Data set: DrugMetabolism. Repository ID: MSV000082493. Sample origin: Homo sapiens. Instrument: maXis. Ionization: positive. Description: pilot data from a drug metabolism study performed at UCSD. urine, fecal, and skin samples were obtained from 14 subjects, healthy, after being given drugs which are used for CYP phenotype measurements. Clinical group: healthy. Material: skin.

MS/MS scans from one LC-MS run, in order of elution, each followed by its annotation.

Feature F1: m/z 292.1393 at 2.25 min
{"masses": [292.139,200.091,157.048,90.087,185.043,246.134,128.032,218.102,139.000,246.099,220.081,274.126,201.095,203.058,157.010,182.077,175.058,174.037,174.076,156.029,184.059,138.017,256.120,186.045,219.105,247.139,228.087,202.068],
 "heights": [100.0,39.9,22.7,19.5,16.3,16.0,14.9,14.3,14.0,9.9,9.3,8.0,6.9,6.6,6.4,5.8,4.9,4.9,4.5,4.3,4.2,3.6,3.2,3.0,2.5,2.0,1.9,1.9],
 "ion": ["C12H22NO7+ (precursor)","C9H14NO4+ loss of C3H8O3","C7H9O4+","","","C11H20NO5+ loss of CH2O2","C5H6NO3+","C9H16NO5+ loss of C3H6O2","","C10H16NO6+ loss of C2H6O","C8H14NO6+ loss of C4H8O","C12H20NO6+ loss of H2O","","","","","C7H11O5+","","C7H12NO4+","C6H6NO4+","","C6H4NO3+","C12H18NO5+ loss of 2 H2O","","","","C10H14NO5+ loss of C2H8O2",""]}
Best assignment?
C12H22NO7+; most likely C12H21NO7 as [M+H]+. No structure assigned.

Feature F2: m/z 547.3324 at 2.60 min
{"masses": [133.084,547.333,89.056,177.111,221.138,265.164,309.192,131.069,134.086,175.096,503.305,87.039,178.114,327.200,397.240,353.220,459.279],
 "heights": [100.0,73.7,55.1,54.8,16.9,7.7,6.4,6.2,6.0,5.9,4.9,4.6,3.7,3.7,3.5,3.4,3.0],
 "ion": ["C6H13O3+","C24H51O13+ (precursor)","","C8H17O4+","C10H21O5+","C12H25O6+","C14H29O7+","C6H11O3+","","C8H15O4+","C22H47O12+ loss of C2H4O","","","","","",""]}
Which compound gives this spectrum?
Composition C24H51O13+; not identified further. Class: Organooxygen compounds.

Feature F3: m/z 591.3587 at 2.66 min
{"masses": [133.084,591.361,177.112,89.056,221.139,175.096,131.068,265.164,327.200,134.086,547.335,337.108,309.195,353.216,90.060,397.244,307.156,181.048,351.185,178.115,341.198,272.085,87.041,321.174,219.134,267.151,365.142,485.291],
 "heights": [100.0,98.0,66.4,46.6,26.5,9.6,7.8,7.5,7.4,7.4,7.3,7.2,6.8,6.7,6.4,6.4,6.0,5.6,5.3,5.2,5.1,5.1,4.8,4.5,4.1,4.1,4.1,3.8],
 "ion": ["C6H13O3+","C26H55O14+ (precursor)","C8H17O4+","","C10H21O5+","C8H15O4+","","C12H25O6+","C14H31O8+","","C24H51O13+ loss of C2H4O","","","C16H33O8+","","C18H37O9+","C17H23O5+","C9H9O4+","","","","","","","","","",""]}
Which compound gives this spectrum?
Composition C26H55O14+; not identified further. Class: Organooxygen compounds.

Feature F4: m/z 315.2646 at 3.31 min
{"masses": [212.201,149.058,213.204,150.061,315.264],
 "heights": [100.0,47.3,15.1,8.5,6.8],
 "ion": ["C13H26NO+","C9H9O2+","","","C17H35N2O3+ (precursor)"]}
Which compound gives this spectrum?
Composition C17H35N2O3+; not identified further.
Candidates for C17H34N2O3 [M+H]+, with the chance of each: 2-[3-(decanoylamino)propyl-dimethylazaniumyl]acetate, CCCCCCCCCC(=O)NCCC[N+](C)(C)CC(=O)[O-] 53% | other 47%

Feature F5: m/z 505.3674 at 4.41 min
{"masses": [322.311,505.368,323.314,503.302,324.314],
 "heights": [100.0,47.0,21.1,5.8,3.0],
 "ion": ["C21H40NO+","C26H53N2O5S+ (precursor)","","",""]}
What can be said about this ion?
Composition C26H53N2O5S+; not identified further.
Candidates for C26H52N2O5S [M+H]+, with the chance of each: CCCCCCCCC=CCCCCCCCC(=O)NCCC[N+](C)(C)CC(O)CS(=O)(=O)[O-] 46% | other 54%

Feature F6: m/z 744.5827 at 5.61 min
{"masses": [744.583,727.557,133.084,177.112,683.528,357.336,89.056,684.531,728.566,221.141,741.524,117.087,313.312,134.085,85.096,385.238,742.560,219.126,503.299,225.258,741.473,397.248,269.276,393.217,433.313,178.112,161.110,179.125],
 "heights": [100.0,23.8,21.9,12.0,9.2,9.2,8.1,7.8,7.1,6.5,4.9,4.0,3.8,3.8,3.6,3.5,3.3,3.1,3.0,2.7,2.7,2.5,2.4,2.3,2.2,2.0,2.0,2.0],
 "ion": ["C38H82NO12+ (precursor)","C38H79O12+ loss of NH3","","C8H17O4+","C36H75O11+ loss of C2H7NO","C22H45O3+","","C35H74NO11+ loss of C3H8O","","","","","C20H41O2+","","","C24H33O4+","","","","C16H33+","","","","","","","",""]}
What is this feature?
Composition C38H82NO12+; not identified further.

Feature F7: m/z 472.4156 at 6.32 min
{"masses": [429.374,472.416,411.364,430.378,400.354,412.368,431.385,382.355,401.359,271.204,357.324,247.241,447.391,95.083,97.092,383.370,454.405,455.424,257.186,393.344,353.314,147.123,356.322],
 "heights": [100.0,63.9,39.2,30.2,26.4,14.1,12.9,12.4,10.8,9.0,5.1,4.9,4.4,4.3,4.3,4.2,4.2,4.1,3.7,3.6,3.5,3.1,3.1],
 "ion": ["C29H49O2+ loss of C2H5N","C31H54NO2+ (precursor)","C29H47O+ loss of C2H7NO","","C27H46NO+ loss of C4H8O","","C29H51O2+ loss of C2H3N","","","C19H27O+","","C18H31+","","","","C28H47+ loss of C3H7NO2","C31H52NO+ loss of H2O","","","","","",""]}
Which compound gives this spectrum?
Formula only (level 4): C31H53NO2, [M+H]+.

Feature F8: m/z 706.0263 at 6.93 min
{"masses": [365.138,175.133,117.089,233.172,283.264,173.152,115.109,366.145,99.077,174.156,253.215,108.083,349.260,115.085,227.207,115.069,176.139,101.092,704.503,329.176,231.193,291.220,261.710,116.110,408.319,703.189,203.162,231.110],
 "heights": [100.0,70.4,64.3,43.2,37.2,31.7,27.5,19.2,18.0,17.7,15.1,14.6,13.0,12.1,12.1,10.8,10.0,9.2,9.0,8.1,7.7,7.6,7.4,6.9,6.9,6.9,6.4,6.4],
 "ion": ["","C9H19O3+","","","","C10H21O2+","","","","","","C4H11FNO+","","C5H11N2O+","","","","","","","","","","","","","",""]}
Annotation?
C20H23BrF2N5O16+ fits the precursor and fragments; [M+H]+ of C20H22BrF2N5O16. Structure not assigned.
